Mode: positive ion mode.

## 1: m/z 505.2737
86.1018: 5, 110.0718: 42 (C5H8N3+), 156.0785: 4, 197.1288: 6, 209.1038: 9, 225.1227: 9, 227.1130: 32, 242.1505: 5
264.1308: 100, 265.1346: 12, 373.1999: 4, 391.2070: 15, 419.2023: 7, 437.2141: 5 (C17H30N6NaO6+ (loss of C5H8))
Annotation: C22H38N6NaO6+; most likely C11H19N3O3 as [2M+Na]+. No structure assigned. This ion alone may not settle the call. Elutes at 1.3 min.

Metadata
Species: Staphylococcus aureus
MS platform: maxis
Preparation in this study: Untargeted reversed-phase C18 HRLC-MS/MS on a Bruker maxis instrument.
Medium: CA-MHB
Project: UCSD U01 iARM Preliminary Metabolomics Untargeted RP-C18
Accession: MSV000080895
